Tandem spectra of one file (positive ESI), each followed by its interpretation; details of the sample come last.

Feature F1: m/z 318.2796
(58.065,426) C3H8N+;(69.070,23);(91.054,999) C7H7+;(102.055,27);(174.056,35);(226.217,280) C14H28NO+ loss of C7H8;(226.240,20);(230.046,23);(240.012,46);(318.280,279) precursor
ID: Ion C21H36NO+, likely [M]+ of C21H36NO; structure open. Estimated probability 0.93. RT = 7.2 min.
Structure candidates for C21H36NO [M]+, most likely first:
  23% CC(=O)CCCCCCCCCC[N+](C)(C)Cc1ccccc1 (in silico)
  77% something else

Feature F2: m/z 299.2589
(57.033,401) C3H5O+;(57.070,999) C4H9+;(67.054,302) C5H7+;(69.070,318) C5H9+;(71.085,400) C5H11+;(79.054,61) C6H7+;(81.070,426) C6H9+;(83.085,171) C6H11+;(84.081,277);(85.101,128) C6H13+;(89.059,44);(95.085,579) C7H11+;(97.101,100) C7H13+;(103.075,45) C5H11O2+ loss of C13H24O;(109.101,273) C8H13+ loss of C10H22O3;(111.117,51) C8H15+ loss of C10H20O3;(123.117,117) C9H15+ loss of C9H20O3;(299.259,201) precursor
ID: Level 4: C18H35O3+. RT = 7.5 min

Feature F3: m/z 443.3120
(67.054,54) C5H7+;(81.964,43);(84.081,999) C5H10N+;(126.091,779) C7H12NO+;(129.102,551) C6H13N2O+;(129.143,48);(171.113,69) C8H15N2O2+;(189.123,60) C8H17N2O3+;(286.954,48);(366.264,117) C21H36NO4+ loss of C2H7NO2;(384.272,50);(425.301,82) C23H41N2O5+ loss of H2O;(443.314,460) precursor
ID: Ion C23H43N2O6+, likely [M+H]+ of C23H42N2O6; structure open. Estimated probability 0.90. RT = 7.3 min

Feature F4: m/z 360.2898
(81.070,21);(84.081,60) C5H10N+;(91.054,999) C7H7+;(99.080,41) C6H11O+;(111.081,360) C7H11O+;(136.112,22);(225.186,52) C14H25O2+ loss of C9H13N;(268.228,309);(360.292,352) precursor
ID: Composition C23H38NO2+; not identified further. Likely class: Benzene and substituted derivatives. Estimated probability 0.95. RT = 7.4 min

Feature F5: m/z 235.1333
(55.054,404) C4H7+ loss of C10H12O3;(67.054,214) C5H7+ loss of C9H12O3;(71.049,99) C4H7O+ loss of C10H12O2;(79.054,131) C6H7+ loss of C8H12O3;(81.070,532) C6H9+ loss of C8H10O3;(83.049,999) C5H7O+ loss of C9H12O2;(93.070,122) C7H9+ loss of C7H10O3;(95.085,583) C7H11+ loss of C7H8O3;(99.044,252) C5H7O2+ loss of C9H12O;(105.070,90) C8H9+ loss of C6H10O3;(107.085,127) C8H11+ loss of C6H8O3;(109.065,107) C7H9O+ loss of C7H10O2;(109.101,214) C8H13+ loss of C6H6O3;(110.071,122);(119.086,199) C9H11+ loss of C5H8O3;(127.039,186) C6H7O3+ loss of C8H12;(137.096,430) C9H13O+ loss of C5H6O2;(153.055,232) C8H9O3+ loss of C6H10
ID: Composition C14H19O3+; not identified further. Estimated probability 1.00. RT = 7.3 min

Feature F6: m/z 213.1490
(55.018,295) C3H3O+ loss of C9H18O2;(55.054,244) C4H7+ loss of C8H14O3;(67.054,221) C5H7+ loss of C7H14O3;(69.033,74) C4H5O+ loss of C8H16O2;(69.070,644) C5H9+ loss of C7H12O3;(71.049,117) C4H7O+ loss of C8H14O2;(79.054,219) C6H7+ loss of C6H14O3;(81.070,345) C6H9+ loss of C6H12O3;(91.054,99) C7H7+ loss of C5H14O3;(93.070,217) C7H9+ loss of C5H12O3;(95.085,215) C7H11+ loss of C5H10O3;(97.028,142) C5H5O2+ loss of C7H16O;(97.065,999) C6H9O+ loss of C6H12O2;(99.044,115) C5H7O2+ loss of C7H14O;(105.070,118) C8H9+ loss of C4H12O3;(107.085,157) C8H11+ loss of C4H10O3;(131.086,69) C10H11+ loss of C2H10O3;(143.034,340)
ID: Composition C12H21O3+; not identified further. Estimated probability 1.00. RT = 7.3 min

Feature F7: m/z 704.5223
(81.071,102);(83.087,62);(93.071,21);(95.087,127);(97.103,36);(109.103,64);(121.103,36);(123.119,34);(135.119,45);(137.135,21);(149.135,22);(294.285,42);(313.280,25);(325.280,25);(563.358,27);(563.406,32);(563.515,999) C33H72O4P+ loss of C5H3NO4
ID: Composition C38H75NO8P+; not identified further. Estimated probability 0.91. RT = 7.3 min

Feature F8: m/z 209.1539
(55.054,356) C4H7+ loss of C9H14O2;(67.054,356) C5H7+ loss of C8H14O2;(69.070,161) C5H9+ loss of C8H12O2;(79.054,711) C6H7+ loss of C7H14O2;(81.033,153) C5H5O+ loss of C8H16O;(81.070,406) C6H9+ loss of C7H12O2;(91.054,428) C7H7+ loss of C6H14O2;(93.070,999) C7H9+ loss of C6H12O2;(95.049,184) C6H7O+ loss of C7H14O;(95.085,289) C7H11+ loss of C6H10O2;(105.070,419) C8H9+ loss of C5H12O2;(107.085,435) C8H11+ loss of C5H10O2;(117.959,343);(119.085,155) C9H11+ loss of C4H10O2;(121.064,128) C8H9O+ loss of C5H12O;(121.101,434) C9H13+ loss of C4H8O2;(131.086,363) C10H11+ loss of C3H10O2;(149.096,729) C10H13O+ loss of C3H8O
ID: The ion is best explained as C13H21O2+. RT = 7.3 min

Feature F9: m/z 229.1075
(55.054,32);(57.034,39);(57.070,24);(67.054,37);(69.070,32);(70.065,123);(71.085,999) C5H11+ loss of C6H6O5;(79.054,31);(81.070,80) C6H9+ loss of C5H8O5;(85.028,238) C4H5O2+ loss of C7H12O3;(93.070,25);(95.049,23);(95.085,62) C7H11+ loss of C4H6O5;(99.080,203) C6H11O+ loss of C5H6O4;(109.101,20);(139.112,23);(155.107,21);(183.102,72) C10H15O3+ loss of CH2O2
ID: Formula only (level 4): ion C11H17O5+; adduct uncertain. RT = 7.1 min

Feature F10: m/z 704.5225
(81.071,103);(83.087,63);(95.087,120);(97.103,40);(109.103,62);(121.103,40);(123.119,25);(135.119,35);(137.135,20);(149.135,23);(294.285,37);(313.280,23);(325.280,24);(563.358,26);(563.407,31);(563.515,999) C33H72O4P+ loss of C5H3NO4
ID: Composition C38H75NO8P+; not identified further. Estimated probability 0.91. RT = 7.5 min

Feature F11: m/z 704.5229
(81.071,105);(83.087,56);(95.087,140);(97.103,38);(109.103,67);(121.103,41);(123.119,30);(135.119,46);(149.135,21);(233.230,20);(294.285,40);(313.280,24);(325.280,23);(563.359,25);(563.407,34);(563.515,999) C33H72O4P+ loss of C5H3NO4
ID: Composition C38H75NO8P+; not identified further. Likely class: Glycerophospholipids. Estimated probability 0.91. RT = 7.4 min

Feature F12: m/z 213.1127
(55.018,333) C3H3O+ loss of C8H14O3;(55.054,332) C4H7+ loss of C7H10O4;(67.054,293) C5H7+ loss of C6H10O4;(69.070,697) C5H9+ loss of C6H8O4;(71.049,115) C4H7O+ loss of C7H10O3;(72.081,128);(79.054,207) C6H7+ loss of C5H10O4;(81.070,382) C6H9+ loss of C5H8O4;(91.054,113) C7H7+ loss of C4H10O4;(93.070,223) C7H9+ loss of C4H8O4;(95.085,220) C7H11+ loss of C4H6O4;(97.028,151) C5H5O2+ loss of C6H12O2;(97.065,999) C6H9O+ loss of C5H8O3;(99.044,116) C5H7O2+ loss of C6H10O2;(105.070,110) C8H9+ loss of C3H8O4;(107.086,161) C8H11+ loss of C3H6O4;(143.034,296) C6H7O4+ loss of C5H10;(213.113,157) precursor
ID: Composition C11H17O4+; not identified further. Estimated probability 1.00. RT = 7.5 min

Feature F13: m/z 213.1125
(55.018,272) C3H3O+ loss of C8H14O3;(55.054,249) C4H7+ loss of C7H10O4;(57.070,98) C4H9+ loss of C7H8O4;(67.054,258) C5H7+ loss of C6H10O4;(69.070,601) C5H9+ loss of C6H8O4;(71.049,94) C4H7O+ loss of C7H10O3;(79.054,218) C6H7+ loss of C5H10O4;(81.070,338) C6H9+ loss of C5H8O4;(91.054,122) C7H7+ loss of C4H10O4;(93.070,255) C7H9+ loss of C4H8O4;(95.085,225) C7H11+ loss of C4H6O4;(97.028,137) C5H5O2+ loss of C6H12O2;(97.065,999) C6H9O+ loss of C5H8O3;(99.044,104) C5H7O2+ loss of C6H10O2;(105.070,105) C8H9+ loss of C3H8O4;(107.085,142) C8H11+ loss of C3H6O4;(143.034,324) C6H7O4+ loss of C5H10;(213.113,140) precursor
ID: Composition C11H17O4+; not identified further. Estimated probability 1.00. RT = 7.2 min

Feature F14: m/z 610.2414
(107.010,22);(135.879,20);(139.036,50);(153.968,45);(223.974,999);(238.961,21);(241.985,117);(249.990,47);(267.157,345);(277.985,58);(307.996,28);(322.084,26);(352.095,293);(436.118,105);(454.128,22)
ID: Unassigned. RT = 7.5 min

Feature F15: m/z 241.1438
(55.054,600) C4H7+ loss of C9H14O4;(57.070,381) C4H9+ loss of C9H12O4;(67.054,858) C5H7+ loss of C8H14O4;(69.070,620) C5H9+ loss of C8H12O4;(79.054,497) C6H7+ loss of C7H14O4;(81.070,999) C6H9+ loss of C7H12O4;(91.054,333) C7H7+ loss of C6H14O4;(93.070,934) C7H9+ loss of C6H12O4;(95.049,251) C6H7O+ loss of C7H14O3;(95.085,998) C7H11+ loss of C6H10O4;(107.085,630) C8H11+ loss of C5H10O4;(109.065,448) C7H9O+ loss of C6H12O3;(109.101,641) C8H13+ loss of C5H8O4;(121.065,292) C8H9O+ loss of C5H12O3;(123.080,307) C8H11O+ loss of C5H10O3;(133.101,429) C10H13+ loss of C3H8O4;(159.117,260) C12H15+ loss of CH6O4;(223.133,240) C13H19O3+ loss of H2O
ID: Ion C13H21O4+, likely [M+H]+ of C13H20O4; structure open. Estimated probability 0.81. RT = 7.3 min

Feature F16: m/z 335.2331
(81.033,29);(86.096,516) C5H12N+;(88.034,28);(98.984,123);(115.141,23);(120.081,999) C8H10N+;(158.038,26);(188.165,292) C10H22NO2+ loss of C9H9NO;(319.386,28)
ID: Ion C19H31N2O3+, likely [M+H]+ of C19H30N2O3; structure open. Estimated probability 0.90. RT = 7.2 min

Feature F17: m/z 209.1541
(55.054,564) C4H7+ loss of C9H14O2;(67.054,558) C5H7+ loss of C8H14O2;(69.070,266) C5H9+ loss of C8H12O2;(79.054,679) C6H7+ loss of C7H14O2;(81.070,647) C6H9+ loss of C7H12O2;(91.054,513) C7H7+ loss of C6H14O2;(93.070,999) C7H9+ loss of C6H12O2;(95.049,192) C6H7O+ loss of C7H14O;(95.085,465) C7H11+ loss of C6H10O2;(105.070,551) C8H9+ loss of C5H12O2;(107.085,818) C8H11+ loss of C5H10O2;(109.101,206) C8H13+ loss of C5H8O2;(119.085,372) C9H11+ loss of C4H10O2;(121.101,265) C9H13+ loss of C4H8O2;(131.085,284) C10H11+ loss of C3H10O2;(135.117,223) C10H15+ loss of C3H6O2;(147.117,270) C11H15+ loss of C2H6O2;(209.154,440) precursor
ID: Composition C13H21O2+; not identified further. Estimated probability 1.00. RT = 7.5 min

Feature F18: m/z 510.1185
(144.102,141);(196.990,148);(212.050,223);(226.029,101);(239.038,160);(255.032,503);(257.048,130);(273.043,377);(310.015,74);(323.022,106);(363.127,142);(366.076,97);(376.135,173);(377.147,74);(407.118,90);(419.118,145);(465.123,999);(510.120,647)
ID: No annotation. RT = 7.2 min

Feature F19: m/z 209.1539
(55.054,560) C4H7+ loss of C9H14O2;(67.054,595) C5H7+ loss of C8H14O2;(69.070,290) C5H9+ loss of C8H12O2;(79.054,698) C6H7+ loss of C7H14O2;(81.070,660) C6H9+ loss of C7H12O2;(91.054,519) C7H7+ loss of C6H14O2;(93.070,999) C7H9+ loss of C6H12O2;(95.085,505) C7H11+ loss of C6H10O2;(105.070,582) C8H9+ loss of C5H12O2;(107.085,803) C8H11+ loss of C5H10O2;(109.101,238) C8H13+ loss of C5H8O2;(119.085,416) C9H11+ loss of C4H10O2;(121.101,270) C9H13+ loss of C4H8O2;(131.085,266) C10H11+ loss of C3H10O2;(133.101,225) C10H13+ loss of C3H8O2;(135.117,238) C10H15+ loss of C3H6O2;(147.117,290) C11H15+ loss of C2H6O2;(209.154,490) precursor
ID: Composition C13H21O2+; not identified further. Estimated probability 1.00. RT = 7.5 min

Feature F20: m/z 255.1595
(55.054,710) C4H7+;(57.070,387) C4H9+ loss of C10H14O4;(67.054,754) C5H7+ loss of C9H16O4;(69.070,752) C5H9+ loss of C9H14O4;(79.054,516) C6H7+ loss of C8H16O4;(81.070,889) C6H9+ loss of C8H14O4;(93.070,999) C7H9+ loss of C7H14O4;(95.085,878) C7H11+ loss of C7H12O4;(105.070,245) C8H9+ loss of C6H14O4;(107.085,588) C8H11+ loss of C6H12O4;(109.065,248) C7H9O+ loss of C7H14O3;(109.101,272) C8H13+ loss of C6H10O4;(121.101,330) C9H13+ loss of C5H10O4;(123.080,238) C8H11O+ loss of C6H12O3;(133.101,324) C10H13+ loss of C4H10O4;(149.133,274) C11H17+ loss of C3H6O4;(159.117,282) C12H15+ loss of C2H8O4;(177.128,313) C12H17O+ loss of C2H6O3
ID: Composition C14H23O4+; not identified further. Estimated probability 0.99. RT = 7.3 min

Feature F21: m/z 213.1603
(55.018,305) C3H3O+ loss of C8H18N2O;(55.055,313) C4H7+ loss of C7H14N2O2;(67.055,239) C5H7+ loss of C6H14N2O2;(69.070,592) C5H9+ loss of C6H12N2O2;(71.050,129) C4H7O+ loss of C7H14N2O;(72.081,395) C4H10N+ loss of C7H11NO2;(79.055,230) C6H7+ loss of C5H14N2O2;(81.070,331) C6H9+ loss of C5H12N2O2;(86.097,286) C5H12N+ loss of C6H9NO2;(91.055,127) C7H7+ loss of C4H14N2O2;(93.070,254) C7H9+ loss of C4H12N2O2;(95.086,200) C7H11+ loss of C4H10N2O2;(97.029,122) C5H5O2+ loss of C6H16N2;(97.065,999) C6H9O+ loss of C5H12N2O;(99.045,107) C5H7O2+ loss of C6H14N2;(105.071,129) C8H9+ loss of C3H12N2O2;(107.086,160) C8H11+ loss of C3H10N2O2;(143.035,302)
ID: Ion C11H21N2O2+, likely [M+H]+ of C11H20N2O2; structure open. Likely class: Carboxylic acids and derivatives. Estimated probability 0.99. RT = 7.5 min

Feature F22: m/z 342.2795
(67.054,55) C5H7+;(74.060,69) C3H8NO+;(81.070,59) C6H9+;(86.096,43) C5H12N+;(90.997,45);(91.054,999) C7H7+;(93.070,44) C7H9+;(95.086,48) C7H11+;(107.086,65) C8H11+;(109.101,77) C8H13+;(121.101,52) C9H13+;(123.118,52) C9H15+;(163.149,55) C12H19+ loss of C11H17NO;(207.175,271) C14H23O+ loss of C9H13N;(250.218,499);(255.237,46);(293.071,45);(342.281,534) precursor
ID: Composition C23H36NO+; not identified further. Estimated probability 1.00. RT = 7.4 min

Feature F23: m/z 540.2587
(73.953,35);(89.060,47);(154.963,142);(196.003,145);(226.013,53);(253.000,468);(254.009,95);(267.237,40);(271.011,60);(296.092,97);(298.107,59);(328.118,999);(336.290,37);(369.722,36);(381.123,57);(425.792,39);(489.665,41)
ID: No confident match or formula. RT = 7.5 min

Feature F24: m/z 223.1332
(55.054,449) C4H7+ loss of C9H12O3;(67.054,440) C5H7+ loss of C8H12O3;(69.070,314) C5H9+ loss of C8H10O3;(79.054,618) C6H7+ loss of C7H12O3;(81.070,574) C6H9+ loss of C7H10O3;(91.054,430) C7H7+ loss of C6H12O3;(93.070,999) C7H9+ loss of C6H10O3;(95.085,390) C7H11+ loss of C6H8O3;(105.070,575) C8H9+ loss of C5H10O3;(107.085,676) C8H11+ loss of C5H8O3;(117.070,254) C9H9+ loss of C4H10O3;(119.086,331) C9H11+ loss of C4H8O3;(121.065,397) C8H9O+ loss of C5H10O2;(133.101,726) C10H13+ loss of C3H6O3;(135.080,307) C9H11O+ loss of C4H8O2;(159.117,444) C12H15+ loss of CH2O2 + H2O;(177.128,274) C12H17O+ loss of CH2O2;(223.134,304) precursor
ID: Composition C13H19O3+; not identified further. Estimated probability 1.00. RT = 7.3 min

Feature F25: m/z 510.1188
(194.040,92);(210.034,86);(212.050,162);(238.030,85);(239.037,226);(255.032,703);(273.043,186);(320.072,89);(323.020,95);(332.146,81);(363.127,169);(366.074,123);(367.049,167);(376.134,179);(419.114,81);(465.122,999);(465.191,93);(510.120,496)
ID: Unknown. RT = 7.1 min

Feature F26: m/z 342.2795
(65.895,28);(72.044,72) C3H6NO+;(81.070,34);(84.081,195) C5H10N+;(85.084,58);(91.054,999) C7H7+;(93.070,67) C7H9+;(107.085,58) C8H11+;(108.922,33);(114.127,42) C7H16N+;(209.154,37);(250.217,543) C16H28NO+ loss of C7H8;(256.037,30);(273.045,35);(273.078,31);(325.219,43);(336.397,29);(342.281,437) precursor
ID: Composition C23H36NO+; not identified further. Estimated probability 0.99. RT = 7.2 min

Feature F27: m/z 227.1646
(55.054,608) C4H7+ loss of C9H16O3;(57.070,260) C4H9+ loss of C9H14O3;(67.054,882) C5H7+ loss of C8H16O3;(69.070,543) C5H9+ loss of C8H14O3;(79.054,287) C6H7+ loss of C7H16O3;(81.070,750) C6H9+ loss of C7H14O3;(91.054,117) C7H7+ loss of C6H16O3;(93.070,383) C7H9+ loss of C6H14O3;(95.086,999) C7H11+ loss of C6H12O3;(105.070,135) C8H9+ loss of C5H14O3;(107.086,334) C8H11+ loss of C5H12O3;(109.101,317) C8H13+ loss of C5H10O3;(121.101,112) C9H13+ loss of C4H10O3;(141.091,142) C8H13O2+ loss of C5H10O;(147.117,108) C11H15+ loss of C2H8O3;(155.107,108) C9H15O2+ loss of C4H8O;(171.102,212) C9H15O3+ loss of C4H8;(209.154,263) C13H21O2+ loss of H2O
ID: Ion C13H23O3+, likely [M+H]+ of C13H22O3; structure open. Estimated probability 0.86. RT = 7.5 min

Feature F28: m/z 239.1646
(55.054,661) C4H7+ loss of C10H16O3;(57.070,220) C4H9+ loss of C10H14O3;(67.054,428) C5H7+ loss of C9H16O3;(69.070,501) C5H9+ loss of C9H14O3;(79.054,242) C6H7+ loss of C8H16O3;(81.070,999) C6H9+ loss of C8H14O3;(83.049,123) C5H7O+ loss of C9H16O2;(83.086,118) C6H11+ loss of C8H12O3;(91.054,186) C7H7+ loss of C7H16O3;(93.070,270) C7H9+ loss of C7H14O3;(95.086,341) C7H11+ loss of C7H12O3;(105.070,212) C8H9+ loss of C6H14O3;(107.086,119) C8H11+ loss of C6H12O3;(109.028,96) C6H5O2+ loss of C8H18O;(109.101,138) C8H13+ loss of C6H10O3;(119.086,209) C9H11+ loss of C5H12O3;(121.101,119) C9H13+ loss of C5H10O3;(123.117,381) C9H15+ loss of C5H8O3
ID: Composition C14H23O3+; not identified further. Estimated probability 1.00. RT = 7.4 min

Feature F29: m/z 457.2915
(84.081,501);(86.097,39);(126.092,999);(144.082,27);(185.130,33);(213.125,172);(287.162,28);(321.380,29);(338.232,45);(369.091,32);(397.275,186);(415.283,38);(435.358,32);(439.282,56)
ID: Unassigned. RT = 7.4 min

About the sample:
Source: Streptomyces coelicolor
Instrument: Orbitrap ID-X
This injection: extract: butanol; method: Orbitrap ID-X LC-MS/MS
Study: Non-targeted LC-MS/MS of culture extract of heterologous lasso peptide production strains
